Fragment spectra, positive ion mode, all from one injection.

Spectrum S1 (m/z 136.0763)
91.0543:999[C7H7+ (loss of CH3NO)] 119.0354:28 136.0758:242[C8H10NO+ precursor]
Assignment: Composition C8H10NO+; not identified further. RT = 3.6 min

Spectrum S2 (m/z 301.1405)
70.0653:174[C4H8N+] 82.0650:147[C5H8N+] 84.0809:999[C5H10N+] 86.0965:135[C5H12N+] 110.0965:411[C7H12N+] 114.0664:319 126.0915:479[C7H12NO+] 128.0708:178[C6H10NO2+] 136.0759:497[C8H10NO+] 142.0865:134[C7H12NO2+] 168.1024:92[C9H14NO2+] 197.1287:86[C10H17N2O2+] 241.1186:263[C11H17N2O4+ (loss of C2H4O2)] 301.1418:194[C13H21N2O6+ precursor]
Assignment: Composition C13H21N2O6+; not identified further. This ion alone may not settle the call. RT = 3.6 min

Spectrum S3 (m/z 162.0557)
106.0648:25[C7H8N+ (loss of C2O2)] 116.0496:133[C8H6N+ (loss of CH2O2)] 116.9719:24 134.0600:95[C8H8NO+ (loss of CO)] 144.0449:108[C9H6NO+ (loss of H2O)] 162.0550:999[C9H8NO2+ precursor]
Assignment: Composition C9H8NO2+; not identified further. Class: Quinolines and derivatives. RT = 3.6 min

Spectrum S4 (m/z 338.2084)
70.0653:179[C4H8N+] 82.0649:83[C5H8N+] 84.0809:490[C5H10N+] 86.0964:82[C5H12N+] 95.0605:283[C5H7N2+] 110.0713:109[C5H8N3+] 114.0661:83[C4H8N3O+] 120.0811:254[C8H10N+] 130.0861:84[C6H12NO2+] 166.0872:183[C9H12NO2+] 247.1804:130[C15H23N2O+ (loss of C2H5NO3)] 265.1905:73[C15H25N2O2+ (loss of C2H3NO2)] 292.2014:220[C16H26N3O2+ (loss of CH2O2)] 338.2092:999[C17H28N3O4+ precursor]
Assignment: C17H28N3O4+ fits the precursor and fragments; [M+H]+ of C17H27N3O4. Structure not assigned. RT = 3.6 min

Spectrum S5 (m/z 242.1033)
70.0653:220 81.0701:64[C6H9+] 93.0699:81[C7H9+] 114.0664:108 140.0711:67 161.0599:957[C10H9O2+ (loss of CH7NO3)] 168.1017:68[C9H14NO2+ (loss of C2H2O3)] 179.0705:290[C10H11O3+ (loss of CH5NO2)] 189.0548:999[C11H9O3+ (loss of 2 H2O + NH3)] 196.0801:72 196.0966:125[C10H14NO3+ (loss of CH2O2)] 207.0657:424[C11H11O4+ (loss of H2O + NH3)] 224.0922:206[C11H14NO4+ (loss of H2O)] 242.1015:164[C11H16NO5+ precursor]
Assignment: Composition C11H16NO5+; not identified further. RT = 3.6 min

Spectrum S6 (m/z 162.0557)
79.0541:12[C6H7+ (loss of C3HNO2)] 84.0445:15 89.0387:14[C7H5+ (loss of C2H3NO2)] 116.0496:123[C8H6N+ (loss of CH2O2)] 116.0701:10 116.9722:22 117.9806:15 118.0655:11[C8H8N+ (loss of CO2)] 134.0599:88[C8H8NO+ (loss of CO)] 134.0686:12 134.0818:16 144.0446:130[C9H6NO+ (loss of H2O)] 162.0551:999[C9H8NO2+ precursor]
Assignment: C9H8NO2+; most likely C9H7NO2 as [M+H]+. No structure assigned. Class: Quinolines and derivatives. RT = 3.4 min.
Candidates for C9H7NO2 [M+H]+, with the chance of each: Quinoline-4,8-diol, Oc1ccnc2c(O)cccc12: 0.06; quinoline-2,6-diol, Oc1ccc2nc(O)ccc2c1: 0.05; 1,5-isoquinolinediol, O=c1[nH]ccc2c(O)cccc12: 0.04; 4,6-Dihydroxyquinoline, O=c1cc[nH]c2ccc(O)cc12: 0.04; other: 0.81

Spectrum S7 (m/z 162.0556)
59.0588:7 84.0448:13 89.0385:20[C7H5+ (loss of C2H3NO2)] 91.0546:10[C7H7+ (loss of C2HNO2)] 106.0653:17[C7H8N+ (loss of C2O2)] 116.0496:149[C8H6N+ (loss of CH2O2)] 116.9719:24 134.0602:113[C8H8NO+ (loss of CO)] 144.0446:138[C9H6NO+ (loss of H2O)] 162.0551:999[C9H8NO2+ precursor]
Assignment: Composition C9H8NO2+; not identified further. Class: Quinolines and derivatives. RT = 3.4 min

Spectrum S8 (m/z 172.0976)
55.0545:21 70.0651:22 72.9372:27 84.0809:999[C5H10N+ (loss of C3H4O3)] 89.9400:47 98.0965:37 109.1013:24 126.0915:564[C7H12NO+ (loss of CH2O2)] 130.0865:650[C6H12NO2+ (loss of C2H2O)] 130.9664:27 140.0715:22 148.9776:55 154.0864:176[C8H12NO2+ (loss of H2O)] 172.0983:97[C8H14NO3+ precursor]
Assignment: C8H14NO3+; most likely C8H13NO3 as [M+H]+. No structure assigned. Class: Carboxylic acids and derivatives. RT = 3.6 min

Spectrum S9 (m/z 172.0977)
55.0545:44[C4H7+] 70.0654:102[C4H8N+] 84.0809:999[C5H10N+ (loss of C3H4O3)] 89.9400:66 98.0601:81[C5H8NO+ (loss of C3H6O2)] 98.0965:87[C6H12N+ (loss of C2H2O3)] 112.0760:80[C6H10NO+ (loss of C2H4O2)] 126.0915:693[C7H12NO+ (loss of CH2O2)] 126.1278:33 130.0865:567[C6H12NO2+ (loss of C2H2O)] 130.9668:68 148.9770:138 154.0865:253[C8H12NO2+ (loss of H2O)] 172.0976:139[C8H14NO3+ precursor]
Assignment: C8H14NO3+; most likely C8H13NO3 as [M+H]+. No structure assigned. RT = 3.5 min

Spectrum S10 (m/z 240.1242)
69.0699:42[C5H9+] 74.0713:42 84.0807:30[C5H10N+] 126.0551:306[C6H8NO2+] 138.0548:59[C7H8NO2+] 145.0840:48 152.0706:49[C8H10NO2+ (loss of C4H8O2)] 176.1270:84 194.0815:67[C10H12NO3+ (loss of C2H6O)] 194.1178:671[C11H16NO2+ (loss of CH2O2)] 222.0751:21 222.1117:42 222.1315:124 240.1225:999[C12H18NO4+ precursor]
Assignment: C12H18NO4+; most likely C12H17NO4 as [M+H]+. No structure assigned. Class: Carboxylic acids and derivatives. RT = 3.7 min.
Candidates for C12H17NO4 [M+H]+, with the chance of each: Cc1c(O)c(=O)ccn1C(CC(C)C)C(=O)O: 0.14; Cc1cc(O)cc(=O)n1C(CC(C)C)C(=O)O: 0.10; CCC(C)C(C(=O)O)n1ccc(=O)c(O)c1C: 0.04; other: 0.72

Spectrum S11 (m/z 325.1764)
67.0545:62[C5H7+] 69.0701:53[C5H9+] 70.0654:107[C4H8N+] 71.0492:62[C4H7O+] 72.0807:51[C4H10N+] 82.0652:53[C5H8N+] 84.0809:659[C5H10N+] 86.0963:110[C5H12N+] 126.0552:281[C6H8NO2+] 130.0866:229[C6H12NO2+] 153.0662:60[C7H9N2O2+] 199.0725:57[C8H11N2O4+] 255.1343:106[C12H19N2O4+ (loss of C4H6O)] 325.1765:999[C16H25N2O5+ precursor]
Assignment: Ion formula probably C16H25N2O5+. Class: Carboxylic acids and derivatives. RT = 3.6 min

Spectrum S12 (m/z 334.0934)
70.0653:375[C4H8N+] 84.0808:458[C5H10N+] 86.0964:119 127.0392:999[C6H7O3+] 162.0552:700[C9H8NO2+] 168.0776:65 175.0636:71 176.0717:67[C10H10NO2+] 188.0343:70[C10H6NO3+] 188.0709:66[C11H10NO2+] 190.0498:260[C10H8NO3+] 208.0607:460[C10H10NO4+] 263.1390:66 288.0862:85[C15H14NO5+ (loss of CH2O2)]
Assignment: Formula C16H15NO7 ([M+H]+), rings plus double bonds: 10. No structure assigned. RT = 3.6 min

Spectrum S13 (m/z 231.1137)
72.0810:127 74.0236:91[C2H4NO2+] 86.0964:106 130.0653:274[C9H8N+ indolylmethyl (quinolinium)] 143.0732:172[C10H9N+•] 144.0810:98[C10H10N+ (loss of C3H5NO2)] 146.0601:165[C9H8NO+ (loss of C4H7NO)] 154.0649:87[C11H8N+ (loss of C2H7NO2)] 157.0891:47 158.0967:999[C11H12N+ (loss of C2H3NO2)] 168.0810:237[C12H10N+ (loss of CH5NO2)] 188.0709:241[C11H10NO2+ (loss of C2H5N)] 214.0860:256[C13H12NO2+ (loss of NH3)] 231.1141:203[C13H15N2O2+ precursor]
Assignment: Tetrahydroharman-3-carboxylic acid, C13H14N2O2, [M+H]+, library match (level 2). SMILES CC1NC(C(=O)O)Cc2c1[nH]c1ccccc21. RT = 3.6 min

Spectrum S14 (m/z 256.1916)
55.0545:28[C4H7+] 67.0544:26[C5H7+] 69.0701:30[C5H9+] 70.0652:45[C4H8N+] 79.0543:26[C6H7+] 81.0698:28[C6H9+] 82.0652:28[C5H8N+] 84.0807:45[C5H10N+] 96.0809:60[C6H10N+] 105.0335:38[C7H5O+] 105.0701:35[C8H9+] 220.1701:147[C14H22NO+ (loss of 2 H2O)] 238.1803:205[C14H24NO2+ (loss of H2O)] 256.1909:999[C14H26NO3+ precursor]
Assignment: Composition C14H26NO3+; not identified further. RT = 3.5 min

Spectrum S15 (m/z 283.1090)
70.0654:27 84.0809:85 96.0445:146[C5H6NO+] 117.0701:29 118.0653:391[C8H8N+] 134.0964:29 143.0733:46 144.0810:182[C10H10N+] 146.0602:843[C9H8NO+] 150.0914:24 170.0601:59[C11H8NO+] 188.0708:999[C11H10NO2+ (loss of C5H5NO)] 237.1227:25 283.1064:135[C16H15N2O3+ precursor]
Assignment: Composition C16H15N2O3+; not identified further. RT = 3.5 min.
Candidates for C16H15N2O3 [M]+, with the chance of each: O=C(O)C(Cc1c[nH]c2ccccc12)[n+]1cccc(O)c1 (in silico): 0.23; other: 0.77

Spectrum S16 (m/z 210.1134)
55.0546:18 59.0495:16 69.0700:105[C5H9+] 73.0284:48[C3H5O2+] 73.0648:57[C4H9O+] 96.0445:759[C5H6NO+] 132.0556:18 162.0550:18 164.0603:34 164.1073:33[C10H14NO+ (loss of CH2O2)] 192.1007:17 210.1130:999[C11H16NO3+ precursor]
Assignment: Ion formula probably C11H16NO3+. RT = 3.4 min

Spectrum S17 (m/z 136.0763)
91.0543:999[C7H7+ (loss of CH3NO)] 118.0648:24 136.0758:247[C8H10NO+ precursor]
Assignment: Composition C8H10NO+; not identified further. Class: Benzene and substituted derivatives. RT = 3.5 min

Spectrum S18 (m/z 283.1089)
70.0652:59[C4H8N+] 84.0808:112 96.0445:157[C5H6NO+] 118.0653:372[C8H8N+] 134.0966:75 140.0708:101[C7H10NO2+] 143.0732:45 144.0809:231[C10H10N+] 146.0602:867[C9H8NO+] 170.0605:62[C11H8NO+] 188.0708:999[C11H10NO2+ (loss of C5H5NO)] 219.0916:48[C15H11N2+ (loss of CH2O2 + H2O)] 265.0972:43[C16H13N2O2+ (loss of H2O)] 283.1068:214[C16H15N2O3+ precursor]
Assignment: Composition C16H15N2O3+; not identified further. RT = 3.6 min

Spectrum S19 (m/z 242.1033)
70.0653:284 71.0686:76 84.0809:82 86.0966:48 136.0760:51 161.0599:999[C10H9O2+ (loss of CH7NO3)] 179.0708:246[C10H11O3+ (loss of CH5NO2)] 189.0548:976[C11H9O3+ (loss of 2 H2O + NH3)] 207.0653:264[C11H11O4+ (loss of H2O + NH3)] 217.7673:47 224.0919:103[C11H14NO4+ (loss of H2O)] 224.1645:53 225.0760:74[C11H13O5+ (loss of NH3)] 242.1021:167[C11H16NO5+ precursor]
Assignment: Composition C11H16NO5+; not identified further. RT = 3.5 min

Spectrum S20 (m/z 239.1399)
69.0701:194[C5H9+] 80.0497:34 82.0652:74[C5H8N+] 84.0808:149[C5H10N+] 89.0597:66 107.0605:385[C6H7N2+] 119.0602:42[C7H7N2+] 125.0710:37 175.1233:624[C11H15N2+ (loss of CH2O2 + H2O)] 193.1339:77[C11H17N2O+ (loss of CH2O2)] 221.0947:49 221.1288:999[C12H17N2O2+ (loss of H2O)] 221.1509:38 239.1392:475[C12H19N2O3+ precursor]
Assignment: C12H19N2O3+; most likely C12H18N2O3 as [M+H]+. No structure assigned. Class: Carboxylic acids and derivatives. RT = 3.5 min

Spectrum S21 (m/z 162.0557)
79.0544:16[C6H7+ (loss of C3HNO2)] 84.0444:16 88.0205:10 89.0386:16[C7H5+ (loss of C2H3NO2)] 91.0536:12[C7H7+ (loss of C2HNO2)] 106.0654:24[C7H8N+ (loss of C2O2)] 111.0051:13 116.0497:112[C8H6N+ (loss of CH2O2)] 116.9722:24 117.9798:24 134.0600:84[C8H8NO+ (loss of CO)] 144.0446:116[C9H6NO+ (loss of H2O)] 162.0552:999[C9H8NO2+ precursor]
Assignment: C9H8NO2+; most likely C9H7NO2 as [M+H]+. No structure assigned. Class: Quinolines and derivatives. RT = 3.5 min.
Candidates for C9H7NO2 [M+H]+, with the chance of each: Quinoline-4,8-diol, Oc1ccnc2c(O)cccc12: 0.06; quinoline-2,6-diol, Oc1ccc2nc(O)ccc2c1: 0.05; 1,5-isoquinolinediol, O=c1[nH]ccc2c(O)cccc12: 0.04; 4,6-Dihydroxyquinoline, O=c1cc[nH]c2ccc(O)cc12: 0.04; other: 0.81

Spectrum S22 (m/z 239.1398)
69.0700:137[C5H9+] 84.0809:49[C5H10N+] 89.0599:28 107.0605:291[C6H7N2+] 119.0606:70[C7H7N2+] 133.0763:49[C8H9N2+] 134.0963:50[C9H12N+] 144.0808:34 147.0916:32 175.1232:569[C11H15N2+ (loss of CH2O2 + H2O)] 195.0917:42 221.0931:29 221.1287:999[C12H17N2O2+ (loss of H2O)] 239.1392:413[C12H19N2O3+ precursor]
Assignment: C12H19N2O3+; most likely C12H18N2O3 as [M+H]+. No structure assigned. Class: Carboxylic acids and derivatives. RT = 3.6 min

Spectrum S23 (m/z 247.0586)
57.0338:44[C3H5O+] 70.0653:34 72.0808:27 75.0443:32 85.0286:39 86.0966:73 91.0543:24 98.9844:999 129.0701:31 130.0653:27 156.0811:121 173.0213:300[C8H6NaO3+ (loss of C3H6O2)] 230.0812:34 247.0566:61[C11H12NaO5+ precursor]
Assignment: Composition C11H12NaO5+; not identified further. This ion alone may not settle the call. RT = 3.4 min

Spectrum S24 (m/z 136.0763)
91.0544:999[C7H7+ (loss of CH3NO)] 119.0353:28 136.0758:246[C8H10NO+ precursor]
Assignment: Composition C8H10NO+; not identified further. Class: Benzene and substituted derivatives. Possibly formed in the source. RT = 3.4 min

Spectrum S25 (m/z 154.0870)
55.0546:351[C4H7+ (loss of C4H5NO2)] 70.0652:75[C4H8N+ (loss of C4H4O2)] 72.9372:55 83.0857:215[C6H11+ (loss of C2HNO2)] 84.0809:153[C5H10N+ (loss of C3H2O2)] 98.0967:287[C6H12N+ (loss of C2O2)] 108.0806:78[C7H10N+ (loss of CH2O2)] 112.0392:125[C5H6NO2+ (loss of C3H6)] 112.0760:62[C6H10NO+ (loss of C2H2O)] 113.9638:99 126.0916:685[C7H12NO+ (loss of CO)] 136.0761:73[C8H10NO+ (loss of H2O)] 140.0345:125 154.0864:999[C8H12NO2+ precursor]
Assignment: Composition C8H12NO2+; not identified further. RT = 3.3 min

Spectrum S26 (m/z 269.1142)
55.0545:241[C4H7+] 70.0653:999[C4H8N+] 82.0653:356[C5H8N+] 84.0809:806[C5H10N+] 98.0602:243[C5H8NO+] 110.0969:331[C7H12N+] 126.0551:327[C6H8NO2+] 134.0966:470[C9H12N+] 136.0758:584[C8H10NO+] 161.1075:207[C10H13N2+] 178.0865:231[C10H12NO2+ (loss of C2H5NO3)] 181.0974:467[C9H13N2O2+ (loss of C3H4O3)] 205.0974:274[C11H13N2O2+ (loss of CH2O2 + H2O)] 223.1079:348[C11H15N2O3+ (loss of CH2O2)]
Assignment: Ion formula probably C12H17N2O5+. RT = 3.3 min

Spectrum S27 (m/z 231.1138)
72.0809:146 74.0238:77[C2H4NO2+] 86.0964:60 118.0656:60[C8H8N+] 130.0653:217[C9H8N+ indolylmethyl (quinolinium)] 143.0732:119[C10H9N+•] 144.0806:83[C10H10N+ (loss of C3H5NO2)] 146.0604:151[C9H8NO+ (loss of C4H7NO)] 154.0655:64[C11H8N+ (loss of C2H7NO2)] 158.0967:999[C11H12N+ (loss of C2H3NO2)] 168.0811:196[C12H10N+ (loss of CH5NO2)] 188.0709:220[C11H10NO2+ (loss of C2H5N)] 214.0867:248[C13H12NO2+ (loss of NH3)] 231.1129:234[C13H15N2O2+ precursor]
Assignment: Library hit: Tetrahydroharman-3-carboxylic acid; C13H14N2O2; [M+H]+; CC1NC(C(=O)O)Cc2c1[nH]c1ccccc21. RT = 3.4 min

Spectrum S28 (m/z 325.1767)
71.0493:53[C4H7O+] 84.0809:550[C5H10N+] 85.0650:40[C5H9O+] 86.0965:109[C5H12N+] 126.0551:292[C6H8NO2+] 130.0865:178[C6H12NO2+] 138.1280:44[C9H16N+] 153.0660:70[C7H9N2O2+] 181.0610:45[C8H9N2O3+] 192.1020:46[C11H14NO2+] 199.0716:88[C8H11N2O4+] 210.1132:49[C11H16NO3+] 255.1341:91[C12H19N2O4+ (loss of C4H6O)] 325.1760:999[C16H25N2O5+ precursor]
Assignment: Ion formula probably C16H25N2O5+. Class: Carboxylic acids and derivatives. RT = 3.4 min

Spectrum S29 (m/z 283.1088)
70.0652:30 84.0809:142 89.0599:31 96.0446:149[C5H6NO+] 118.0654:402[C8H8N+] 143.0732:39 144.0811:186[C10H10N+] 146.0603:817[C9H8NO+] 170.0602:61[C11H8NO+] 178.0867:32 188.0709:999[C11H10NO2+ (loss of C5H5NO)] 195.1133:45 237.1225:42 283.1050:120[C16H15N2O3+ precursor]
Assignment: Composition C16H15N2O3+; not identified further. RT = 3.5 min.
Candidates for C16H15N2O3 [M]+, with the chance of each: O=C(O)C(Cc1c[nH]c2ccccc12)[n+]1cccc(O)c1 (in silico): 0.23; other: 0.77

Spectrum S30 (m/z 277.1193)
70.0652:116[C4H8N+] 84.0808:178[C5H10N+] 118.0652:130[C8H8N+] 144.0811:194[C10H10N+] 146.0604:188[C9H8NO+] 147.0556:172[C8H7N2O+] 156.0811:99[C11H10N+] 168.0811:356[C12H10N+] 185.1078:401[C12H13N2+ (loss of C2H4O4)] 186.0915:238[C12H12NO+ (loss of C2H5NO3)] 188.0710:198[C11H10NO2+ (loss of C3H7NO2)] 231.1125:506[C13H15N2O2+ (loss of CH2O2)] 259.1092:88[C14H15N2O3+ (loss of H2O)] 277.1189:999[C14H17N2O4+ precursor]
Assignment: C14H17N2O4+; most likely C14H16N2O4 as [M+H]+. No structure assigned. Class: Carboxylic acids and derivatives. RT = 3.4 min.
Candidates for C14H16N2O4 [M+H]+, with the chance of each: N#CCCC(NC(Cc1ccccc1)C(=O)O)C(=O)O (in silico): 0.09; 2-(1-carboxyethylamino)-3-(1H-indol-3-yl)propanoic acid, CC(NC(Cc1c[nH]c2ccccc12)C(=O)O)C(=O)O: 0.04; other: 0.87

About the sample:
Organism: Mus musculus
MS platform: Q Exactive
Sample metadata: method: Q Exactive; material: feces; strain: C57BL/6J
Data set: Hyperglycemic Gut Antibiotic Resilience
MassIVE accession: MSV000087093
